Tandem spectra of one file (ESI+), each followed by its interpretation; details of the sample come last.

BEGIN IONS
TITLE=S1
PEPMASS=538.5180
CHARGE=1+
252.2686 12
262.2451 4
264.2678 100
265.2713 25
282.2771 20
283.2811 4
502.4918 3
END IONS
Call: Peaks explained: 282.2771 C18H36NO+, 264.2678 C18H34N+, 252.2686 C17H34N+. Level 3: Cer 18:1;O2/16:0 | C34H67NO3 | [M+H]+. Double-bond positions are not determined. Retention 824 s.

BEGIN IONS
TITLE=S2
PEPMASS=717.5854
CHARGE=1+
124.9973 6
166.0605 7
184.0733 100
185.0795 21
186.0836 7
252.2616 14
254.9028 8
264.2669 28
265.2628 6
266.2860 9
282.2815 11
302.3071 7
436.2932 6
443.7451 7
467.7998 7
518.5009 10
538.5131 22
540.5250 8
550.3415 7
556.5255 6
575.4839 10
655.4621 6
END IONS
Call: Main product ions: 575.4839 C33H68O5P+, 302.3071 C18H40NO2+, 282.2815 C18H36NO+, 266.2860 C18H36N+, 264.2669 C18H34N+, 184.0733 C5H15NO4P+. Fragments are those of a sphingomyelin. Mass fits SM 35:1;O2, C40H81N2O6P, as [M+H]+. Retention 776 s.

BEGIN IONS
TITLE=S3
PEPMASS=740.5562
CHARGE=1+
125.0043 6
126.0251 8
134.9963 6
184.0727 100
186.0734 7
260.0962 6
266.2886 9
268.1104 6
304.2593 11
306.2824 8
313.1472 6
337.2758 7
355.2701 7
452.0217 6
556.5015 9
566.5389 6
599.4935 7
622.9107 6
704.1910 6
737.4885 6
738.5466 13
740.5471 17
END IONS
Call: Main product ions: 337.2758 C21H37O3+, 184.0727 C5H15NO4P+. ether phosphatidylcholine; PC O-34:4; C42H78NO7P; [M+H]+. Retention 784 s.

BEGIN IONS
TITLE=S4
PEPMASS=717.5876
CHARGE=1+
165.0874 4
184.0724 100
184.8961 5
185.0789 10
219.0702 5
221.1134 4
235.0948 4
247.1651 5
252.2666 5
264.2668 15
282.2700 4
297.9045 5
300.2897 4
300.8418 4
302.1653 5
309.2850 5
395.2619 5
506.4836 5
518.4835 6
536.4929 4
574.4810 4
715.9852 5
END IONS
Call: Fragment formulas: 264.2668 C18H34N+, 252.2666 C17H34N+, 184.0724 C5H15NO4P+. sphingomyelin; SM 35:1;O2; C40H81N2O6P; [M+H]+. Sum composition; the individual chains are not resolved. Retention 778 s.

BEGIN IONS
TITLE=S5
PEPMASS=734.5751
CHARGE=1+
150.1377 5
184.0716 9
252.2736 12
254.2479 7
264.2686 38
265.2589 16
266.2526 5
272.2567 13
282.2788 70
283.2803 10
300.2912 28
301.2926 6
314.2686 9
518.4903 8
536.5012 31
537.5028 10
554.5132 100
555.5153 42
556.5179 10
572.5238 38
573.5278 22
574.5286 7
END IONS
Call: Assigned ions: 572.5238 C34H70NO5+, 554.5132 C34H68NO4+, 282.2788 C18H36NO+. Likely formula C40H79NO10 ([M+H]+, ion C40H80NO10+). Likely class: Sphingolipids. Confidence 0.95. Retention 742 s.

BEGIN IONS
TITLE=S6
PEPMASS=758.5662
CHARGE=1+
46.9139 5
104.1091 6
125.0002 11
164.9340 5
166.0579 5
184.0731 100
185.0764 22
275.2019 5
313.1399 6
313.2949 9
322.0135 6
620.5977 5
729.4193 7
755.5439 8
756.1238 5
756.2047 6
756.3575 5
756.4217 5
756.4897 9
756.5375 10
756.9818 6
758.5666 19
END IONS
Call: Assigned ions: 313.1399 C12H26O7P+, 184.0731 C5H15NO4P+, 125.0002 C2H6O4P+. [M+H]+ of PC 34:2, C42H80NO8P (rule-based lipid annotation). Retention 805 s.

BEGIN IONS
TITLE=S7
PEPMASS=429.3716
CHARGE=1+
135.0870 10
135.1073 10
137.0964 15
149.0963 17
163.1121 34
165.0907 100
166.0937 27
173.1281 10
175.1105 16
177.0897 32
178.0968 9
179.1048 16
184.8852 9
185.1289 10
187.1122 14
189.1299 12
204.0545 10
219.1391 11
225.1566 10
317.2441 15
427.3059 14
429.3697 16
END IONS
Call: Peaks explained: 177.0897 C11H13O2+, 175.1105 C12H15O+, 165.0907 C10H13O2+, 163.1121 C11H15O+, 149.0963 C10H13O+, 137.0964 C9H13O+. Ion formula C29H49O2+; adduct and structure open. Confidence 0.97. Retention 797 s.

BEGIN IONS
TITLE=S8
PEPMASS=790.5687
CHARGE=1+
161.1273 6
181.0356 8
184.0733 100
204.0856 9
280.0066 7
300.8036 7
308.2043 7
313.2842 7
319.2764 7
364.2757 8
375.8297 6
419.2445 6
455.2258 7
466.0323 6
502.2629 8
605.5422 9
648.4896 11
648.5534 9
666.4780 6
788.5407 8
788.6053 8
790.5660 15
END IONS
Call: Lipid: PC O-38:7 (C46H80NO7P, [M+H]+). Only the total of carbons and double bonds is known. Retention 780 s.

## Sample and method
MS platform: maXis
Preparation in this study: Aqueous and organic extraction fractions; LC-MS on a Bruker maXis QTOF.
Run type: pooled QC
Title: Mouse dataset
MassIVE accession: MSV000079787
